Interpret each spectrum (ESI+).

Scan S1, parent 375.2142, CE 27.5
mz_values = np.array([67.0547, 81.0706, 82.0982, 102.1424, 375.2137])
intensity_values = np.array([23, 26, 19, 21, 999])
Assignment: Ion formula C20H32NaO5+; adduct and structure open.
Assigned peaks: 67.0547 = C5H7+; 81.0706 = C6H9+; 375.2137 = precursor

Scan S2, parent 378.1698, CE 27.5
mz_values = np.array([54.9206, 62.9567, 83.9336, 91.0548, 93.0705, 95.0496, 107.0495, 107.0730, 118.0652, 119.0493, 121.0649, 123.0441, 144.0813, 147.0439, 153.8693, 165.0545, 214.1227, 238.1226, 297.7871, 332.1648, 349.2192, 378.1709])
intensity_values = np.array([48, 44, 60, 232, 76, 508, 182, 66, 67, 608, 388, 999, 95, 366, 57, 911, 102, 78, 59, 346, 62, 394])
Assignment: C23H24NO4+; most likely C23H23NO4 as [M+H]+. No structure assigned.
Assigned peaks: 91.0548 = C7H7+; 93.0705 = C7H9+; 95.0496 = C6H7O+; 107.0495 = C7H7O+; 118.0652 = C8H8N+; 119.0493 = C8H7O+; 121.0649 = C8H9O+; 123.0441 = C7H7O2+; 144.0813 = C10H10N+; 147.0439 = C9H7O2+; 165.0545 = C9H9O3+; 214.1227 = C14H16NO+; 238.1226 = C16H16NO+; 332.1648 = C22H22NO2+ loss of CH2O2; 378.1709 = precursor

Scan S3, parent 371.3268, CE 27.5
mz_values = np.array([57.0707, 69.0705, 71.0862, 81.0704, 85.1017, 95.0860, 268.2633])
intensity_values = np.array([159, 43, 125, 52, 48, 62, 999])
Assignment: Ion formula C21H43N2O3+; adduct and structure open. Likely class: Carboxylic acids and derivatives.
Assigned peaks: 57.0707 = C4H9+; 69.0705 = C5H9+; 71.0862 = C5H11+; 81.0704 = C6H9+; 85.1017 = C6H13+; 95.0860 = C7H11+; 268.2633 = C17H34NO+

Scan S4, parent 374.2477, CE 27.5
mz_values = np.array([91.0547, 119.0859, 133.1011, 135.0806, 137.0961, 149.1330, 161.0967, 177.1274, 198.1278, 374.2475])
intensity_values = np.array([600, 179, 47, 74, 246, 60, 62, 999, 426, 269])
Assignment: Ion formula C26H32NO+; adduct and structure open.
Assigned peaks: 91.0547 = C7H7+; 119.0859 = C9H11+; 133.1011 = C10H13+; 135.0806 = C9H11O+; 137.0961 = C9H13O+; 149.1330 = C11H17+; 161.0967 = C11H13O+; 177.1274 = C12H17O+; 198.1278 = C14H16N+; 374.2475 = precursor

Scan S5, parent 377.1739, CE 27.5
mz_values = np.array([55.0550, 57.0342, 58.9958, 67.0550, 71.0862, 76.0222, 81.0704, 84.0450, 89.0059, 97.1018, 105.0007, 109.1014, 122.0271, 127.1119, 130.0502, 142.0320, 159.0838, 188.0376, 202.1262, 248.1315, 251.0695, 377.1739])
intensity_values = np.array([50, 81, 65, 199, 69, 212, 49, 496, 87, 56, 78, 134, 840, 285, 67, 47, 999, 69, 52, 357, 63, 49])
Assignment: C16H29N2O6S+; most likely C16H28N2O6S as [M+H]+. No structure assigned. Likely class: Carboxylic acids and derivatives.
Chance of each structure for C16H28N2O6S [M+H]+: CCCCCC(=O)CCSCC(NC(=O)CCC(N)C(=O)O)C(=O)O (in silico), p=0.22; something else, p=0.78
Assigned peaks: 55.0550 = C4H7+; 57.0342 = C3H5O+; 58.9958 = C2H3S+; 67.0550 = C5H7+; 71.0862 = C5H11+; 76.0222 = C2H6NS+; 81.0704 = C6H9+; 84.0450 = C4H6NO+; 89.0059 = C3H5OS+; 97.1018 = C7H13+; 105.0007 = C3H5O2S+; 109.1014 = C8H13+; 122.0271 = C3H8NO2S+; 127.1119 = C8H15O+; 130.0502 = C5H8NO3+; 142.0320 = C6H8NOS+; 159.0838 = C8H15OS+; 188.0376 = C7H10NO3S+; 202.1262 = C10H20NOS+; 248.1315 = C11H22NO3S+; 251.0695 = C8H15N2O5S+; 377.1739 = precursor

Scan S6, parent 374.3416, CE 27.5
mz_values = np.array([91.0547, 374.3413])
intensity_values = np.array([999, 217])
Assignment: Ion formula C25H44NO+; adduct and structure open. Likely class: Fatty Acyls.
Assigned peaks: 91.0547 = C7H7+; 374.3413 = precursor

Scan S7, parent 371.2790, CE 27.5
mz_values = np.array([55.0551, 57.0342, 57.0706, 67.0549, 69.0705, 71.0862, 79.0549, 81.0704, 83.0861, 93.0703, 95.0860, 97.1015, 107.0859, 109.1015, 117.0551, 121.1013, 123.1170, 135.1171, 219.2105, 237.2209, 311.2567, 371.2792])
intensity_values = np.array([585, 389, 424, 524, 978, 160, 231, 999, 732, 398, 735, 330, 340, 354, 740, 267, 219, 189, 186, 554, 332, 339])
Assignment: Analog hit: MG 18:1 | [M+H-H2O]+ | delta +31.9898 | +O2. Ion formula C21H39O5+. Probably two more oxygens; the site is not known. The formula is firmer than the structure.
Assigned peaks: 55.0551 = C4H7+; 57.0342 = C3H5O+; 57.0706 = C4H9+; 67.0549 = C5H7+; 69.0705 = C5H9+; 71.0862 = C5H11+; 79.0549 = C6H7+; 81.0704 = C6H9+; 83.0861 = C6H11+; 93.0703 = C7H9+; 95.0860 = C7H11+; 97.1015 = C7H13+; 107.0859 = C8H11+; 109.1015 = C8H13+; 117.0551 = C5H9O3+; 121.1013 = C9H13+; 123.1170 = C9H15+; 135.1171 = C10H15+; 371.2792 = precursor

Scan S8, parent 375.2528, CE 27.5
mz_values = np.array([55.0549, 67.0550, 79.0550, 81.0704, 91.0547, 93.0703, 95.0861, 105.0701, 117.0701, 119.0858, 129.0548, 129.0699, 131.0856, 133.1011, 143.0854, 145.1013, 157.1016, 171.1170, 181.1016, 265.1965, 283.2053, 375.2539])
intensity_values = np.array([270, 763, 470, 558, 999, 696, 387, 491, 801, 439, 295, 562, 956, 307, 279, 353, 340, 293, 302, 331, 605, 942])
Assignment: Ion formula C23H35O4+; adduct and structure open.
Assigned peaks: 55.0549 = C4H7+; 67.0550 = C5H7+; 79.0550 = C6H7+; 81.0704 = C6H9+; 91.0547 = C7H7+; 93.0703 = C7H9+; 95.0861 = C7H11+; 105.0701 = C8H9+; 117.0701 = C9H9+; 119.0858 = C9H11+; 129.0548 = C6H9O3+; 129.0699 = C10H9+; 131.0856 = C10H11+; 133.1011 = C10H13+; 143.0854 = C11H11+; 145.1013 = C11H13+; 157.1016 = C12H13+; 171.1170 = C13H15+; 181.1016 = C14H13+; 265.1965 = C20H25+; 375.2539 = precursor

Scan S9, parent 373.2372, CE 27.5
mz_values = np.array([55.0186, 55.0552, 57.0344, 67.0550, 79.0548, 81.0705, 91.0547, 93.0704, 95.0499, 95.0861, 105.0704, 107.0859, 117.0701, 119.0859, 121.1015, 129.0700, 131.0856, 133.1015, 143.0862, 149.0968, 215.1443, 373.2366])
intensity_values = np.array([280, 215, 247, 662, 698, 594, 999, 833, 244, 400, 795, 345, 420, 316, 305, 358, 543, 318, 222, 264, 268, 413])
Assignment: C23H33O4+; most likely C23H32O4 as [M+H]+. No structure assigned.
Chance of each structure for C23H32O4 [M+H]+: Prorenoate, CC12CCC(=O)C=C1C1CC1C1C2CCC2(C)C1CCC2(O)CCC(=O)O, p=0.15; CCC=CCC(O)C=CC=CCC=CC=CC(C=O)CC=CCCOC=O, p=0.06; something else, p=0.79
Assigned peaks: 55.0186 = C3H3O+; 55.0552 = C4H7+; 57.0344 = C3H5O+; 67.0550 = C5H7+; 79.0548 = C6H7+; 81.0705 = C6H9+; 91.0547 = C7H7+; 93.0704 = C7H9+; 95.0499 = C6H7O+; 95.0861 = C7H11+; 105.0704 = C8H9+; 107.0859 = C8H11+; 117.0701 = C9H9+; 119.0859 = C9H11+; 121.1015 = C9H13+; 129.0700 = C10H9+; 131.0856 = C10H11+; 133.1015 = C10H13+; 143.0862 = C11H11+; 149.0968 = C10H13O+; 215.1443 = C15H19O+; 373.2366 = precursor

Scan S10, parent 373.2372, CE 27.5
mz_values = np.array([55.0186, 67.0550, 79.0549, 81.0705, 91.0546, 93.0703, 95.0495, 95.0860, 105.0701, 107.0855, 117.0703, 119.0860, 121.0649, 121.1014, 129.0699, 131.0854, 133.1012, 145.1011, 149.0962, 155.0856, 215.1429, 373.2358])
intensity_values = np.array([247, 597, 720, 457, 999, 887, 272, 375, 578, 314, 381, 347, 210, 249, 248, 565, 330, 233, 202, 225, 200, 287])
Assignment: C23H33O4+; most likely C23H32O4 as [M+H]+. No structure assigned.
Chance of each structure for C23H32O4 [M+H]+: Prorenoate, CC12CCC(=O)C=C1C1CC1C1C2CCC2(C)C1CCC2(O)CCC(=O)O, p=0.17; something else, p=0.83
Assigned peaks: 55.0186 = C3H3O+; 67.0550 = C5H7+; 79.0549 = C6H7+; 81.0705 = C6H9+; 91.0546 = C7H7+; 93.0703 = C7H9+; 95.0495 = C6H7O+; 95.0860 = C7H11+; 105.0701 = C8H9+; 107.0855 = C8H11+; 117.0703 = C9H9+; 119.0860 = C9H11+; 121.0649 = C8H9O+; 121.1014 = C9H13+; 129.0699 = C10H9+; 131.0854 = C10H11+; 133.1012 = C10H13+; 145.1011 = C11H13+; 149.0962 = C10H13O+; 155.0856 = C12H11+; 215.1429 = C15H19O+; 373.2358 = precursor

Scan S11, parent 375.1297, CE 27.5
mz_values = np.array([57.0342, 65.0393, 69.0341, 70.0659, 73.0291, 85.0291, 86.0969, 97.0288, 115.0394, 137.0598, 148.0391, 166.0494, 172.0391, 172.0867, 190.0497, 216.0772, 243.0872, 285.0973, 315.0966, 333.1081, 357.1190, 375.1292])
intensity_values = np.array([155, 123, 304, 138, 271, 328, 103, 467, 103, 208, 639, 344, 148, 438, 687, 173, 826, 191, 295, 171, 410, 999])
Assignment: C17H19N4O6+; most likely C17H18N4O6 as [M+H]+. No structure assigned. Likely class: Pteridines and derivatives.
Chance of each structure for C17H18N4O6 [M+H]+: Vitamin B2 aldehyde, Cc1cc2nc3c(=O)[nH]c(=O)nc-3n(CC(O)C(O)C(O)C=O)c2cc1C, p=0.30; Cc1cc2nc3c(=O)[nH]c(=O)nc-3n(CC3OC(O)C(O)C3O)c2cc1C, p=0.23; Cc1cc2nc3c(=O)[nH]c(=O)nc-3n(C3OC(CO)C(O)C3O)c2cc1C, p=0.06; Cc1cc2nc3c(=O)[nH]c(=O)nc-3n(C3OCC(O)C(O)C3O)c2cc1C, p=0.06; something else, p=0.35
Assigned peaks: 57.0342 = C3H5O+; 65.0393 = C5H5+; 69.0341 = C4H5O+; 70.0659 = C4H8N+; 73.0291 = C3H5O2+; 85.0291 = C4H5O2+; 86.0969 = C5H12N+; 97.0288 = C5H5O2+; 115.0394 = C5H7O3+; 137.0598 = C8H9O2+; 148.0391 = C8H6NO2+; 166.0494 = C8H8NO3+; 172.0391 = C10H6NO2+; 172.0867 = C10H10N3+; 190.0497 = C10H8NO3+; 216.0772 = C11H10N3O2+; 243.0872 = C11H15O6+; 285.0973 = C11H15N3O6+•; 333.1081 = C16H17N2O6+ loss of CH2N2; 375.1292 = precursor

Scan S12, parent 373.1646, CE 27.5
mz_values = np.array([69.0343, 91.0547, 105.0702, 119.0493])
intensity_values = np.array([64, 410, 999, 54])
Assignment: Ion formula C21H25O6+; adduct and structure open.
Assigned peaks: 69.0343 = C4H5O+; 91.0547 = C7H7+; 105.0702 = C8H9+; 119.0493 = C8H7O+

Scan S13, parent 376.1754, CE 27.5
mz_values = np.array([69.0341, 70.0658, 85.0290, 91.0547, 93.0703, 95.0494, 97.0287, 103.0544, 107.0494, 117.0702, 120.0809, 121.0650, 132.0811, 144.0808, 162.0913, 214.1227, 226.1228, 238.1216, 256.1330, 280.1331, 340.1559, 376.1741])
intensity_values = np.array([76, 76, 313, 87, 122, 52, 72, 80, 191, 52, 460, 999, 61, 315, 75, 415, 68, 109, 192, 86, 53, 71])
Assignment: C20H26NO6+; most likely C20H25NO6 as [M+H]+. No structure assigned.
Assigned peaks: 69.0341 = C4H5O+; 70.0658 = C4H8N+; 85.0290 = C4H5O2+; 91.0547 = C7H7+; 93.0703 = C7H9+; 95.0494 = C6H7O+; 97.0287 = C5H5O2+; 103.0544 = C8H7+; 107.0494 = C7H7O+; 117.0702 = C9H9+; 120.0809 = C8H10N+; 121.0650 = C8H9O+; 132.0811 = C9H10N+; 144.0808 = C10H10N+; 162.0913 = C10H12NO+; 214.1227 = C14H16NO+; 226.1228 = C15H16NO+; 256.1330 = C16H18NO2+; 280.1331 = C18H18NO2+ loss of C2H8O4; 340.1559 = C20H22NO4+ loss of 2 H2O; 376.1741 = precursor

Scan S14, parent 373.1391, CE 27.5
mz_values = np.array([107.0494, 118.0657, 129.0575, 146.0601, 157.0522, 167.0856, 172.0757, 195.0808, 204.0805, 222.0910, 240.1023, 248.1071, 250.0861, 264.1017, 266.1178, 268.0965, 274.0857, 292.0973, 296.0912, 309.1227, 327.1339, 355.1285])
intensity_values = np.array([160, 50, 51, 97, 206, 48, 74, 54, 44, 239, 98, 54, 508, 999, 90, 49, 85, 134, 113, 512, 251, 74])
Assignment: C19H21N2O6+; most likely C19H20N2O6 as [M+H]+. No structure assigned.
Assigned peaks: 107.0494 = C7H7O+; 118.0657 = C8H8N+; 146.0601 = C9H8NO+; 157.0522 = C10H7NO+•; 167.0856 = C13H11+; 172.0757 = C11H10NO+; 195.0808 = C14H11O+; 204.0805 = C15H10N+; 222.0910 = C15H12NO+; 240.1023 = C15H14NO2+; 248.1071 = C17H14NO+; 250.0861 = C16H12NO2+; 264.1017 = C17H14NO2+; 266.1178 = C17H16NO2+; 292.0973 = C18H14NO3+ loss of CH7NO3; 327.1339 = C18H19N2O4+ loss of CH2O2

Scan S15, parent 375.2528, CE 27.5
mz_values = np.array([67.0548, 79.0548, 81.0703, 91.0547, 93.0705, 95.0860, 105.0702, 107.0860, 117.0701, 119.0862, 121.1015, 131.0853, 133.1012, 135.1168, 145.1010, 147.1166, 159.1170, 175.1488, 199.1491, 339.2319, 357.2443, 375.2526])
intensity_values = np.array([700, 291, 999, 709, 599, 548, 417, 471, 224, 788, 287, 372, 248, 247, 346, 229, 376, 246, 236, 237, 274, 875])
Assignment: Ion formula C23H35O4+; adduct and structure open.
Chance of each structure for C23H34O4 [M+H]+: Digitoxigenin, CC12CCC(O)CC1CCC1C2CCC2(C)C(C3=CC(=O)OC3)CCC12O, p=0.14; CC12CCC(O)CC1CCC1C2CCC2(C)C1CCC2(O)C1=CC(=O)OC1, p=0.03; something else, p=0.83
Assigned peaks: 67.0548 = C5H7+; 79.0548 = C6H7+; 81.0703 = C6H9+; 91.0547 = C7H7+; 93.0705 = C7H9+; 95.0860 = C7H11+; 105.0702 = C8H9+; 107.0860 = C8H11+; 117.0701 = C9H9+; 119.0862 = C9H11+; 121.1015 = C9H13+; 131.0853 = C10H11+; 133.1012 = C10H13+; 135.1168 = C10H15+; 145.1010 = C11H13+; 147.1166 = C11H15+; 159.1170 = C12H15+; 175.1488 = C13H19+; 199.1491 = C15H19+; 339.2319 = C23H31O2+ loss of 2 H2O; 357.2443 = C23H33O3+ loss of H2O; 375.2526 = precursor

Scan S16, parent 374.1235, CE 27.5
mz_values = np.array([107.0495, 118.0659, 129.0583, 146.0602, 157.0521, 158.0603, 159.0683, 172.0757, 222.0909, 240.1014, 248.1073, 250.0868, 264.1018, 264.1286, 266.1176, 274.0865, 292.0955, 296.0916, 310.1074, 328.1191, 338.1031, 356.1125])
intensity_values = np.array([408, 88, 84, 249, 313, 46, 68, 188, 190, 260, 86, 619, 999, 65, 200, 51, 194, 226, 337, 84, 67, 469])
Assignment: C19H20NO7+; most likely C19H19NO7 as [M+H]+. No structure assigned.
Assigned peaks: 107.0495 = C7H7O+; 118.0659 = C8H8N+; 146.0602 = C9H8NO+; 157.0521 = C10H7NO+•; 158.0603 = C10H8NO+; 172.0757 = C11H10NO+; 248.1073 = C17H14NO+; 250.0868 = C16H12NO2+; 264.1018 = C17H14NO2+; 266.1176 = C17H16NO2+; 274.0865 = C18H12NO2+; 292.0955 = C15H16O6+•; 296.0916 = C17H14NO4+ loss of C2H6O3; 310.1074 = C18H16NO4+ loss of CH2O2 + H2O; 328.1191 = C18H18NO5+ loss of CH2O2; 338.1031 = C19H16NO5+ loss of 2 H2O

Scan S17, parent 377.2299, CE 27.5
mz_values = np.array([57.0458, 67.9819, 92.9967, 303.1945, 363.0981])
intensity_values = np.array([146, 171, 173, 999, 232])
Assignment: Ion formula C20H34NaO5+; adduct and structure open.
Assigned peaks: 303.1945 = C17H28NaO3+ loss of C3H6O2

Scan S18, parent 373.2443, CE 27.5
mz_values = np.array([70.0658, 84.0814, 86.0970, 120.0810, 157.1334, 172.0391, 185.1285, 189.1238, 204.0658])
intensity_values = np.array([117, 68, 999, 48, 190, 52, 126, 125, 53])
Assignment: C17H33N4O5+; most likely C17H32N4O5 as [M+H]+. No structure assigned. Likely class: Polypeptides.
Assigned peaks: 70.0658 = C4H8N+; 84.0814 = C5H10N+; 86.0970 = C5H12N+; 120.0810 = C8H10N+; 157.1334 = C8H17N2O+; 172.0391 = C10H6NO2+; 185.1285 = C9H17N2O2+; 189.1238 = C8H17N2O3+; 204.0658 = C11H10NO3+

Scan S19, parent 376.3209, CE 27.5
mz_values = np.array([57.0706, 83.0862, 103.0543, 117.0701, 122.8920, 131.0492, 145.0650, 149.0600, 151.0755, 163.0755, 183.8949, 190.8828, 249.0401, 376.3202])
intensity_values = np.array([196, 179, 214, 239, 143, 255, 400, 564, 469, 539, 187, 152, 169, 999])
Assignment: Ion formula C24H42NO2+; adduct and structure open.
Assigned peaks: 57.0706 = C4H9+; 83.0862 = C6H11+; 103.0543 = C8H7+; 117.0701 = C9H9+; 131.0492 = C9H7O+; 145.0650 = C10H9O+; 149.0600 = C9H9O2+; 151.0755 = C9H11O2+; 163.0755 = C10H11O2+; 376.3202 = precursor

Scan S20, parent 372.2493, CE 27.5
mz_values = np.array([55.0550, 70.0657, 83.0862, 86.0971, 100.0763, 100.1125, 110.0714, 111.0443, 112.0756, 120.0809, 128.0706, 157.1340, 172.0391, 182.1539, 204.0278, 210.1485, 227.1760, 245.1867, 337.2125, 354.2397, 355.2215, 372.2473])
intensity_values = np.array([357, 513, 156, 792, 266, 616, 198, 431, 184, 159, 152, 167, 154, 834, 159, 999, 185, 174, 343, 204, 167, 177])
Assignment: Ion formula C18H34N3O5+; adduct and structure open.
Assigned peaks: 55.0550 = C4H7+; 70.0657 = C4H8N+; 83.0862 = C6H11+; 86.0971 = C5H12N+; 100.0763 = C5H10NO+; 100.1125 = C6H14N+; 110.0714 = C5H8N3+; 111.0443 = C6H7O2+; 112.0756 = C6H10NO+; 120.0809 = C8H10N+; 128.0706 = C6H10NO2+; 157.1340 = C8H17N2O+; 172.0391 = C10H6NO2+; 182.1539 = C11H20NO+; 210.1485 = C12H20NO2+; 227.1760 = C12H23N2O2+; 245.1867 = C12H25N2O3+; 337.2125 = C18H29N2O4+ loss of H2O + NH3; 354.2397 = C18H32N3O4+ loss of H2O; 372.2473 = precursor

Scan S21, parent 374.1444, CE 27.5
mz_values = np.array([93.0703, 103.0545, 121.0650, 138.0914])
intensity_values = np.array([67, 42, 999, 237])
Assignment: Ion formula C16H24NO9+; adduct and structure open.
Assigned peaks: 93.0703 = C7H9+; 103.0545 = C8H7+; 121.0650 = C8H9O+; 138.0914 = C8H12NO+

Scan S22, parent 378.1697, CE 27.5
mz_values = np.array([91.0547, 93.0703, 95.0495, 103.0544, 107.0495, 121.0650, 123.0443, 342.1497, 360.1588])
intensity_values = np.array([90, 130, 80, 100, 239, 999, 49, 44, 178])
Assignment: Best ion formula, uncertain: C23H24NO4+.
Assigned peaks: 91.0547 = C7H7+; 93.0703 = C7H9+; 95.0495 = C6H7O+; 103.0544 = C8H7+; 107.0495 = C7H7O+; 121.0650 = C8H9O+; 123.0443 = C7H7O2+; 342.1497 = C23H20NO2+ loss of 2 H2O

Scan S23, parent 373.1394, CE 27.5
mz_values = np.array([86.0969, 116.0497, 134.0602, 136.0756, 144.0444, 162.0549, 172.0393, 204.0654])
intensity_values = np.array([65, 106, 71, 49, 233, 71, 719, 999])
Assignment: Level 4: C19H20N2O6 | [M+H]+.
Assigned peaks: 86.0969 = C5H12N+; 116.0497 = C8H6N+; 134.0602 = C8H8NO+; 136.0756 = C8H10NO+; 144.0444 = C9H6NO+; 162.0549 = C9H8NO2+; 172.0393 = C10H6NO2+; 204.0654 = C11H10NO3+

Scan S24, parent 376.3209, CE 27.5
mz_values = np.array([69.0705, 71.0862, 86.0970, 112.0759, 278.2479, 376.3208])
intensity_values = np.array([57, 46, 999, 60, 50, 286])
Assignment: C24H42NO2+; most likely C24H41NO2 as [M+H]+. No structure assigned.
Assigned peaks: 69.0705 = C5H9+; 71.0862 = C5H11+; 86.0970 = C5H12N+; 112.0759 = C6H10NO+; 278.2479 = C18H32NO+ loss of C6H10O; 376.3208 = precursor

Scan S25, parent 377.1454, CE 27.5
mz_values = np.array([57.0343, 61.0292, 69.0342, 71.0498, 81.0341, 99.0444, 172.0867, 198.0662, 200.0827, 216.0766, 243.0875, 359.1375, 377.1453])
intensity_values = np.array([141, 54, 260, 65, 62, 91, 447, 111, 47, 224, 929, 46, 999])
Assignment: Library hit: Riboflavin; C17H20N4O6; [M+H]+; Cc1cc2nc3c(=O)[nH]c(=O)nc-3n(CC(O)C(O)C(O)CO)c2cc1C. Stereochemistry is not determined. Compound class: Organoheterocyclic compounds / Pteridines and derivatives.
Assigned peaks: 57.0343 = C3H5O+; 61.0292 = C2H5O2+; 69.0342 = C4H5O+; 71.0498 = C4H7O+; 81.0341 = C5H5O+; 99.0444 = C5H7O2+; 172.0867 = C10H10N3+; 198.0662 = C11H8N3O+; 200.0827 = C11H10N3O+; 216.0766 = C11H10N3O2+; 377.1453 = precursor

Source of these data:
Study organism: Marchantia polymorpha
MS platform: Q Exactive
Study: Reference metabolome of Marchantia polymorpha, several tissues, redundant spectra removed
